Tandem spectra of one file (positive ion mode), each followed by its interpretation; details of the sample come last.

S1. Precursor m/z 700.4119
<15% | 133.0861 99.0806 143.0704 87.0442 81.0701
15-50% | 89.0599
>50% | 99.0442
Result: Likely formula C32H58O15 ([M+NH4]+, ion C32H62NO15+). Class: Carboxylic acids and derivatives. (p = 0.99). Eluted at 8.5 min.
Assigned peaks: 89.0599 = C4H9O2+; 99.0442 = C5H7O2+; 99.0806 = C6H11O+; 133.0861 = C6H13O3+; 143.0704 = C7H11O3+

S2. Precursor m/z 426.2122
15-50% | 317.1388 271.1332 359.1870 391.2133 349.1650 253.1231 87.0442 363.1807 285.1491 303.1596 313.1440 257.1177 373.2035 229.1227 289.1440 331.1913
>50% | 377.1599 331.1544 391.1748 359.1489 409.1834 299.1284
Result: Likely formula C21H28O8 ([M+NH4]+, ion C21H32NO8+). (p = 0.98). Eluted at 8.4 min.
Assigned peaks: 87.0442 = C4H7O2+; 229.1227 = C15H17O2+; 285.1491 = C18H21O3+; 289.1440 = C17H21O4+; 299.1284 = C18H19O4+; 303.1596 = C18H23O4+; 313.1440 = C19H21O4+; 317.1388 = C18H21O5+; 331.1544 = C19H23O5+ (loss of C2H9NO3); 331.1913 = C20H27O4+ (loss of CH5NO4); 349.1650 = C19H25O6+ (loss of C2H7NO2); 359.1489 = C20H23O6+ (loss of CH9NO2); 363.1807 = C20H27O6+ (loss of CH5NO2); 377.1599 = C20H25O7+ (loss of CH7NO); 391.1748 = C21H27O7+ (loss of H2O + NH3)

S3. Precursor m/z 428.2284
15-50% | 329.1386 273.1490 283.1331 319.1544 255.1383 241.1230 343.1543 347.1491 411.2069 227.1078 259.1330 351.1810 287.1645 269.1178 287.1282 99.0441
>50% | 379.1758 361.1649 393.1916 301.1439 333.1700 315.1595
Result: Likely formula C21H30O8 ([M+NH4]+, ion C21H34NO8+). (p = 0.96). Eluted at 8.5 min.
Assigned peaks: 99.0441 = C5H7O2+; 227.1078 = C15H15O2+; 283.1331 = C18H19O3+; 287.1645 = C18H23O3+; 301.1439 = C18H21O4+; 315.1595 = C19H23O4+; 319.1544 = C18H23O5+; 329.1386 = C19H21O5+ (loss of C2H13NO3); 333.1700 = C19H25O5+ (loss of C2H9NO3); 343.1543 = C20H23O5+ (loss of CH11NO3); 347.1491 = C19H23O6+ (loss of C2H11NO2); 351.1810 = C19H27O6+ (loss of C2H7NO2); 361.1649 = C20H25O6+ (loss of CH9NO2); 379.1758 = C20H27O7+ (loss of CH7NO); 393.1916 = C21H29O7+ (loss of H2O + NH3)

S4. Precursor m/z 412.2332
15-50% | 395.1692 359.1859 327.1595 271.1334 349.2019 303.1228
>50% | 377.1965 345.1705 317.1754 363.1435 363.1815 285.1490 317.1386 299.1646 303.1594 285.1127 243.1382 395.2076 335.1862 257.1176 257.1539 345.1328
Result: Likely formula C21H30O7 ([M+NH4]+, ion C21H34NO7+). (p = 0.96). Eluted at 8.6 min.
Assigned peaks: 285.1490 = C18H21O3+; 299.1646 = C19H23O3+; 303.1594 = C18H23O4+; 317.1386 = C18H21O5+ (loss of C3H13NO2); 317.1754 = C19H25O4+ (loss of C2H9NO3); 327.1595 = C20H23O4+ (loss of CH11NO3); 335.1862 = C19H27O5+ (loss of C2H7NO2); 345.1705 = C20H25O5+ (loss of CH9NO2); 349.2019 = C20H29O5+ (loss of CH5NO2); 359.1859 = C21H27O5+ (loss of 2 H2O + NH3); 363.1815 = C20H27O6+ (loss of CH7NO); 377.1965 = C21H29O6+ (loss of H2O + NH3); 395.2076 = C21H31O7+ (loss of NH3)

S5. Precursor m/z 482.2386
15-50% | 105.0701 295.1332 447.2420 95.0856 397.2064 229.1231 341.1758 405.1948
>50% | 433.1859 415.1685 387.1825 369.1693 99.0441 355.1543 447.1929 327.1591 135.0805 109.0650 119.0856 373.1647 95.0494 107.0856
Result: The ion is C24H36NO9+. (p = 1.00). Eluted at 8.5 min.
Assigned peaks: 95.0494 = C6H7O+; 95.0856 = C7H11+; 99.0441 = C5H7O2+; 105.0701 = C8H9+; 107.0856 = C8H11+; 109.0650 = C7H9O+; 119.0856 = C9H11+; 135.0805 = C9H11O+; 229.1231 = C15H17O2+; 341.1758 = C21H25O4+; 355.1543 = C21H23O5+; 369.1693 = C22H25O5+; 373.1647 = C21H25O6+; 433.1859 = C23H29O8+ (loss of CH7NO)

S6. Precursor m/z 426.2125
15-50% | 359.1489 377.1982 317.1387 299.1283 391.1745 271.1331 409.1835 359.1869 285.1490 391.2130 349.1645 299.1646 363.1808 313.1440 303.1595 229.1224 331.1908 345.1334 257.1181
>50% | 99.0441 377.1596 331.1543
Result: Likely formula C21H28O8 ([M+NH4]+, ion C21H32NO8+). (p = 0.97). Eluted at 8.6 min.
Assigned peaks: 99.0441 = C5H7O2+; 229.1224 = C15H17O2+; 285.1490 = C18H21O3+; 299.1283 = C18H19O4+; 299.1646 = C19H23O3+; 303.1595 = C18H23O4+; 313.1440 = C19H21O4+; 317.1387 = C18H21O5+; 331.1543 = C19H23O5+ (loss of C2H9NO3); 331.1908 = C20H27O4+ (loss of CH5NO4); 345.1334 = C19H21O6+ (loss of C2H11NO2); 349.1645 = C19H25O6+ (loss of C2H7NO2); 359.1489 = C20H23O6+ (loss of CH9NO2); 363.1808 = C20H27O6+ (loss of CH5NO2); 377.1596 = C20H25O7+ (loss of CH7NO); 391.1745 = C21H27O7+ (loss of H2O + NH3)

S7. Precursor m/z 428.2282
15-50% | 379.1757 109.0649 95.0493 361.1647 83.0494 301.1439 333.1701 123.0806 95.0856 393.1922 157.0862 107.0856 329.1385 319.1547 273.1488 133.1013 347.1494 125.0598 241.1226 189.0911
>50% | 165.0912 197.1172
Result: Likely formula C21H30O8 ([M+NH4]+, ion C21H34NO8+). (p = 0.97). Eluted at 8.6 min.
Assigned peaks: 83.0494 = C5H7O+; 95.0493 = C6H7O+; 95.0856 = C7H11+; 107.0856 = C8H11+; 109.0649 = C7H9O+; 123.0806 = C8H11O+; 125.0598 = C7H9O2+; 133.1013 = C10H13+; 157.0862 = C8H13O3+; 165.0912 = C10H13O2+; 189.0911 = C12H13O2+; 197.1172 = C11H17O3+; 301.1439 = C18H21O4+; 319.1547 = C18H23O5+; 329.1385 = C19H21O5+ (loss of C2H13NO3); 333.1701 = C19H25O5+ (loss of C2H9NO3); 347.1494 = C19H23O6+ (loss of C2H11NO2); 361.1647 = C20H25O6+ (loss of CH9NO2); 379.1757 = C20H27O7+ (loss of CH7NO); 393.1922 = C21H29O7+ (loss of H2O + NH3)

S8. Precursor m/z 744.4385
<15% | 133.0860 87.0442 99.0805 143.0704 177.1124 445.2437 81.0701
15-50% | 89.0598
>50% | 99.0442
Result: Likely formula C34H62O16 ([M+NH4]+, ion C34H66NO16+). (p = 0.99). Eluted at 8.5 min.
Assigned peaks: 87.0442 = C4H7O2+; 89.0598 = C4H9O2+; 99.0442 = C5H7O2+; 99.0805 = C6H11O+; 133.0860 = C6H13O3+

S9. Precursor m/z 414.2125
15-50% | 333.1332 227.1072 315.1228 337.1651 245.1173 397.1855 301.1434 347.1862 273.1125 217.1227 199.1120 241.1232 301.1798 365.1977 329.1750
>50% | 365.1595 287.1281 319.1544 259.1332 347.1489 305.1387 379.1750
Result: Likely formula C20H28O8 ([M+NH4]+, ion C20H32NO8+). (p = 0.98). Eluted at 8.5 min.
Assigned peaks: 199.1120 = C14H15O+; 217.1227 = C14H17O2+; 227.1072 = C15H15O2+; 287.1281 = C17H19O4+; 301.1434 = C18H21O4+; 301.1798 = C19H25O3+; 305.1387 = C17H21O5+; 315.1228 = C18H19O5+ (loss of C2H13NO3); 319.1544 = C18H23O5+ (loss of C2H9NO3); 333.1332 = C18H21O6+ (loss of C2H11NO2); 337.1651 = C18H25O6+ (loss of C2H7NO2); 347.1489 = C19H23O6+ (loss of CH9NO2); 365.1595 = C19H25O7+ (loss of CH7NO); 379.1750 = C20H27O7+ (loss of H2O + NH3); 397.1855 = C20H29O8+ (loss of NH3)

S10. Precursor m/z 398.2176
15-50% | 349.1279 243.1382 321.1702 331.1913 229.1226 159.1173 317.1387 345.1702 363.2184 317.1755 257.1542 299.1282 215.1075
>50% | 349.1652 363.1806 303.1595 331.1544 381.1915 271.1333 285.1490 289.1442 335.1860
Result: Likely formula C20H28O7 ([M+NH4]+, ion C20H32NO7+). (p = 0.96). Eluted at 8.5 min.
Assigned peaks: 159.1173 = C12H15+; 215.1075 = C14H15O2+; 257.1542 = C17H21O2+; 271.1333 = C17H19O3+; 285.1490 = C18H21O3+; 289.1442 = C17H21O4+; 299.1282 = C18H19O4+ (loss of C2H13NO3); 303.1595 = C18H23O4+ (loss of C2H9NO3); 317.1387 = C18H21O5+ (loss of C2H11NO2); 317.1755 = C19H25O4+ (loss of CH7NO3); 321.1702 = C18H25O5+ (loss of C2H7NO2); 331.1544 = C19H23O5+ (loss of CH9NO2); 335.1860 = C19H27O5+ (loss of CH5NO2); 345.1702 = C20H25O5+ (loss of 2 H2O + NH3); 349.1652 = C19H25O6+ (loss of CH7NO); 363.1806 = C20H27O6+ (loss of H2O + NH3); 381.1915 = C20H29O7+ (loss of NH3)

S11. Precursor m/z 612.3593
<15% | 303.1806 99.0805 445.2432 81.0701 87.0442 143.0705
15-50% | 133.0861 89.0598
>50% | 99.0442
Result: Likely formula C28H50O13 ([M+NH4]+, ion C28H54NO13+). (p = 0.95). Eluted at 8.4 min.
Assigned peaks: 81.0701 = C6H9+; 87.0442 = C4H7O2+; 89.0598 = C4H9O2+; 99.0442 = C5H7O2+; 99.0805 = C6H11O+; 133.0861 = C6H13O3+; 303.1806 = C15H27O6+

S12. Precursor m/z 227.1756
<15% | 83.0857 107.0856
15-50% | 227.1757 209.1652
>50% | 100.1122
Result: The ion is C12H23N2O2+. (p = 1.00). Eluted at 8.5 min.
Assigned peaks: 83.0857 = C6H11+; 100.1122 = C6H14N+; 209.1652 = C12H21N2O+ (loss of H2O); 227.1757 = C12H23N2O2+ precursor

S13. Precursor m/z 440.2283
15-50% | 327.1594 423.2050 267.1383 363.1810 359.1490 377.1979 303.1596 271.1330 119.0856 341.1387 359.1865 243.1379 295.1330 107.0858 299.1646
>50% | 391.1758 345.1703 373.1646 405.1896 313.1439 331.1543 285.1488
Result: Likely formula C22H30O8 ([M+NH4]+, ion C22H34NO8+). (p = 0.94). Eluted at 8.6 min.
Assigned peaks: 107.0858 = C8H11+; 119.0856 = C9H11+; 243.1379 = C16H19O2+; 295.1330 = C19H19O3+; 299.1646 = C19H23O3+; 303.1596 = C18H23O4+; 313.1439 = C19H21O4+; 327.1594 = C20H23O4+; 331.1543 = C19H23O5+; 341.1387 = C20H21O5+ (loss of C2H13NO3); 345.1703 = C20H25O5+ (loss of C2H9NO3); 359.1490 = C20H23O6+ (loss of C2H11NO2); 359.1865 = C21H27O5+ (loss of CH7NO3); 363.1810 = C20H27O6+ (loss of C2H7NO2); 373.1646 = C21H25O6+ (loss of CH9NO2); 391.1758 = C21H27O7+ (loss of CH7NO)

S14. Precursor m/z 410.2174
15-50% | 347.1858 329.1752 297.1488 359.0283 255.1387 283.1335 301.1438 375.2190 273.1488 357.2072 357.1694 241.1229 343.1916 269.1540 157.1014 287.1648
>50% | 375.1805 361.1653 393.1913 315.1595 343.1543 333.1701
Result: Likely formula C21H28O7 ([M+NH4]+, ion C21H32NO7+). (p = 0.98). Eluted at 8.5 min.
Assigned peaks: 157.1014 = C12H13+; 269.1540 = C18H21O2+; 273.1488 = C17H21O3+; 283.1335 = C18H19O3+; 287.1648 = C18H23O3+; 297.1488 = C19H21O3+; 301.1438 = C18H21O4+; 315.1595 = C19H23O4+ (loss of C2H9NO3); 329.1752 = C20H25O4+ (loss of CH7NO3); 333.1701 = C19H25O5+ (loss of C2H7NO2); 343.1543 = C20H23O5+ (loss of CH9NO2); 347.1858 = C20H27O5+ (loss of CH5NO2); 357.1694 = C21H25O5+ (loss of 2 H2O + NH3); 361.1653 = C20H25O6+ (loss of CH7NO); 375.1805 = C21H27O6+ (loss of H2O + NH3); 393.1913 = C21H29O7+ (loss of NH3)

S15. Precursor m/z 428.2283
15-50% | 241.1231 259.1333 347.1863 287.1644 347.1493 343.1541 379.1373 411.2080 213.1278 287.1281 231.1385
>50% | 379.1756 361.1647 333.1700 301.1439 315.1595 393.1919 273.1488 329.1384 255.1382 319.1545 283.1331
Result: Likely formula C21H30O8 ([M+NH4]+, ion C21H34NO8+). (p = 0.96). Eluted at 8.4 min.
Assigned peaks: 213.1278 = C15H17O+; 231.1385 = C15H19O2+; 283.1331 = C18H19O3+; 287.1644 = C18H23O3+; 301.1439 = C18H21O4+; 315.1595 = C19H23O4+; 319.1545 = C18H23O5+; 329.1384 = C19H21O5+ (loss of C2H13NO3); 333.1700 = C19H25O5+ (loss of C2H9NO3); 343.1541 = C20H23O5+ (loss of CH11NO3); 347.1493 = C19H23O6+ (loss of C2H11NO2); 347.1863 = C20H27O5+ (loss of CH7NO3); 361.1647 = C20H25O6+ (loss of CH9NO2); 379.1756 = C20H27O7+ (loss of CH7NO); 393.1919 = C21H29O7+ (loss of H2O + NH3)

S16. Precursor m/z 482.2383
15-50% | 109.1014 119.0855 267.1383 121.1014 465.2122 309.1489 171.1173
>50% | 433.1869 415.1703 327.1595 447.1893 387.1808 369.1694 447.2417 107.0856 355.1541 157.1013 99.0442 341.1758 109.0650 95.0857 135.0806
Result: The ion is C24H36NO9+. (p = 1.00). Eluted at 8.4 min.
Assigned peaks: 95.0857 = C7H11+; 99.0442 = C5H7O2+; 107.0856 = C8H11+; 109.0650 = C7H9O+; 109.1014 = C8H13+; 119.0855 = C9H11+; 121.1014 = C9H13+; 135.0806 = C9H11O+; 157.1013 = C12H13+; 171.1173 = C13H15+; 341.1758 = C21H25O4+; 355.1541 = C21H23O5+; 369.1694 = C22H25O5+; 387.1808 = C22H27O6+ (loss of C2H9NO3); 433.1869 = C23H29O8+ (loss of CH7NO); 465.2122 = C24H33O9+ (loss of NH3)

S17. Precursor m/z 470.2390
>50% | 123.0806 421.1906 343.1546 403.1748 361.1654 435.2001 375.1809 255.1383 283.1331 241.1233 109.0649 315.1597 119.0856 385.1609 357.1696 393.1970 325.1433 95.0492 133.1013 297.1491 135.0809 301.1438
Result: Likely formula C23H32O9 ([M+NH4]+, ion C23H36NO9+). (p = 0.97). Eluted at 8.4 min.
Assigned peaks: 95.0492 = C6H7O+; 109.0649 = C7H9O+; 119.0856 = C9H11+; 123.0806 = C8H11O+; 133.1013 = C10H13+; 135.0809 = C9H11O+; 241.1233 = C16H17O2+; 255.1383 = C17H19O2+; 325.1433 = C20H21O4+; 343.1546 = C20H23O5+; 357.1696 = C21H25O5+; 361.1654 = C20H25O6+; 375.1809 = C21H27O6+ (loss of C2H9NO3); 403.1748 = C22H27O7+ (loss of CH9NO2)

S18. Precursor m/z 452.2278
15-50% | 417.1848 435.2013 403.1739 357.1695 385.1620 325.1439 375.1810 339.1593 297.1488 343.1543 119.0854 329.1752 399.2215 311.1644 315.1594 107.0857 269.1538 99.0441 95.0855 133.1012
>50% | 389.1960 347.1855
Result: Likely formula C23H30O8 ([M+NH4]+, ion C23H34NO8+). (p = 0.96). Eluted at 8.7 min.
Assigned peaks: 95.0855 = C7H11+; 99.0441 = C5H7O2+; 107.0857 = C8H11+; 119.0854 = C9H11+; 133.1012 = C10H13+; 269.1538 = C18H21O2+; 311.1644 = C20H23O3+; 315.1594 = C19H23O4+; 325.1439 = C20H21O4+; 329.1752 = C20H25O4+; 339.1593 = C21H23O4+; 343.1543 = C20H23O5+; 347.1855 = C20H27O5+; 357.1695 = C21H25O5+ (loss of C2H9NO3); 375.1810 = C21H27O6+ (loss of C2H7NO2); 389.1960 = C22H29O6+ (loss of CH5NO2); 435.2013 = C23H31O8+ (loss of NH3)

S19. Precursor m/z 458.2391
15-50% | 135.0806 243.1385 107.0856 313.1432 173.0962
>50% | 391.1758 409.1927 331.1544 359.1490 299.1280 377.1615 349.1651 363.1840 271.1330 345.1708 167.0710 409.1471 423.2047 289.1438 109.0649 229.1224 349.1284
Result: Likely formula C22H32O9 ([M+NH4]+, ion C22H36NO9+). (p = 0.97). Eluted at 8.6 min.
Assigned peaks: 107.0856 = C8H11+; 109.0649 = C7H9O+; 135.0806 = C9H11O+; 167.0710 = C9H11O3+; 173.0962 = C12H13O+; 229.1224 = C15H17O2+; 243.1385 = C16H19O2+; 313.1432 = C19H21O4+; 331.1544 = C19H23O5+; 345.1708 = C20H25O5+; 349.1651 = C19H25O6+; 359.1490 = C20H23O6+ (loss of C2H13NO3); 391.1758 = C21H27O7+ (loss of CH9NO2)

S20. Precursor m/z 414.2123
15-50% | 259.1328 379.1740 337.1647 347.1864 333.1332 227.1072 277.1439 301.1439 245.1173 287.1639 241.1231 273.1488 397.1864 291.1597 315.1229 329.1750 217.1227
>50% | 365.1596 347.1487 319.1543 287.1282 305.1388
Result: Likely formula C20H28O8 ([M+NH4]+, ion C20H32NO8+). (p = 0.97). Eluted at 8.7 min.
Assigned peaks: 217.1227 = C14H17O2+; 227.1072 = C15H15O2+; 273.1488 = C17H21O3+; 277.1439 = C16H21O4+; 287.1282 = C17H19O4+; 287.1639 = C18H23O3+; 291.1597 = C17H23O4+; 301.1439 = C18H21O4+; 305.1388 = C17H21O5+; 315.1229 = C18H19O5+ (loss of C2H13NO3); 319.1543 = C18H23O5+ (loss of C2H9NO3); 333.1332 = C18H21O6+ (loss of C2H11NO2); 337.1647 = C18H25O6+ (loss of C2H7NO2); 347.1487 = C19H23O6+ (loss of CH9NO2); 365.1596 = C19H25O7+ (loss of CH7NO); 397.1864 = C20H29O8+ (loss of NH3)

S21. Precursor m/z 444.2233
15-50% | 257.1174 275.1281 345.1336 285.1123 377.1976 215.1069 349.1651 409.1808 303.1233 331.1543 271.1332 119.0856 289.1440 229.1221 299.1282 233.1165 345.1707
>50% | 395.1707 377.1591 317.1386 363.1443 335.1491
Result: Likely formula C21H30O9 ([M+NH4]+, ion C21H34NO9+). (p = 0.95). Eluted at 8.5 min.
Assigned peaks: 119.0856 = C9H11+; 215.1069 = C14H15O2+; 229.1221 = C15H17O2+; 233.1165 = C14H17O3+; 299.1282 = C18H19O4+; 317.1386 = C18H21O5+; 331.1543 = C19H23O5+; 335.1491 = C18H23O6+; 345.1336 = C19H21O6+ (loss of C2H13NO3); 345.1707 = C20H25O5+ (loss of CH9NO4); 349.1651 = C19H25O6+ (loss of C2H9NO3); 363.1443 = C19H23O7+ (loss of C2H11NO2); 377.1591 = C20H25O7+ (loss of CH9NO2); 395.1707 = C20H27O8+ (loss of CH7NO)

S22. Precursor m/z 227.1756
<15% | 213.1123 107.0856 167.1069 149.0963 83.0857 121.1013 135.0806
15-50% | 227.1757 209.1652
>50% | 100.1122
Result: The ion is C12H23N2O2+. (p = 1.00). Eluted at 8.4 min.
Assigned peaks: 83.0857 = C6H11+; 100.1122 = C6H14N+; 107.0856 = C8H11+; 149.0963 = C10H13O+ (loss of C2H10N2O); 167.1069 = C10H15O2+ (loss of C2H8N2); 209.1652 = C12H21N2O+ (loss of H2O); 227.1757 = C12H23N2O2+ precursor

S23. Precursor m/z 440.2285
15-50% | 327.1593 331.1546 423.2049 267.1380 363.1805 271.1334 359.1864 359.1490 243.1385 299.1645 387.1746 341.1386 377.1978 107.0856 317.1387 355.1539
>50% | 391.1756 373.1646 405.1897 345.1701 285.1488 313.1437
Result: The ion is C22H34NO8+. (p = 1.00). Eluted at 8.5 min.
Assigned peaks: 107.0856 = C8H11+; 243.1385 = C16H19O2+; 299.1645 = C19H23O3+; 313.1437 = C19H21O4+; 327.1593 = C20H23O4+; 331.1546 = C19H23O5+; 341.1386 = C20H21O5+ (loss of C2H13NO3); 345.1701 = C20H25O5+ (loss of C2H9NO3); 355.1539 = C21H23O5+ (loss of CH11NO3); 359.1490 = C20H23O6+ (loss of C2H11NO2); 359.1864 = C21H27O5+ (loss of CH7NO3); 363.1805 = C20H27O6+ (loss of C2H7NO2); 373.1646 = C21H25O6+ (loss of CH9NO2); 391.1756 = C21H27O7+ (loss of CH7NO)

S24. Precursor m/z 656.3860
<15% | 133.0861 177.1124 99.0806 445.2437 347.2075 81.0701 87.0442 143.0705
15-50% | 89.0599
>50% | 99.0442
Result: Likely formula C30H54O14 ([M+NH4]+, ion C30H58NO14+). Class: Carboxylic acids and derivatives. (p = 0.96). Eluted at 8.4 min.
Assigned peaks: 81.0701 = C6H9+; 87.0442 = C4H7O2+; 89.0599 = C4H9O2+; 99.0442 = C5H7O2+; 99.0806 = C6H11O+; 133.0861 = C6H13O3+; 143.0705 = C7H11O3+; 177.1124 = C8H17O4+; 347.2075 = C17H31O7+

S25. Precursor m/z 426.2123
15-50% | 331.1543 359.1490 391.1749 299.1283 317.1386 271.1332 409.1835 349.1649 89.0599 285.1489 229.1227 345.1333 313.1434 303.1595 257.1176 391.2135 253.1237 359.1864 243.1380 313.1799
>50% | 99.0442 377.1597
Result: Likely formula C21H28O8 ([M+NH4]+, ion C21H32NO8+). (p = 0.96). Eluted at 8.5 min.
Assigned peaks: 89.0599 = C4H9O2+; 99.0442 = C5H7O2+; 229.1227 = C15H17O2+; 243.1380 = C16H19O2+; 285.1489 = C18H21O3+; 299.1283 = C18H19O4+; 303.1595 = C18H23O4+; 313.1434 = C19H21O4+; 313.1799 = C20H25O3+; 317.1386 = C18H21O5+; 331.1543 = C19H23O5+ (loss of C2H9NO3); 345.1333 = C19H21O6+ (loss of C2H11NO2); 349.1649 = C19H25O6+ (loss of C2H7NO2); 359.1490 = C20H23O6+ (loss of CH9NO2); 377.1597 = C20H25O7+ (loss of CH7NO); 391.1749 = C21H27O7+ (loss of H2O + NH3)

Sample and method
Source given for the study: environmental samples
Acquired on: Q Exactive
Study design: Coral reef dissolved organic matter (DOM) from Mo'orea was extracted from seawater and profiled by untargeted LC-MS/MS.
Method: Q Exactive LC-MS/MS, PPL extract
Material: seawater DOM (PPL extract)
Setting: coral reef, Mo'orea
Project: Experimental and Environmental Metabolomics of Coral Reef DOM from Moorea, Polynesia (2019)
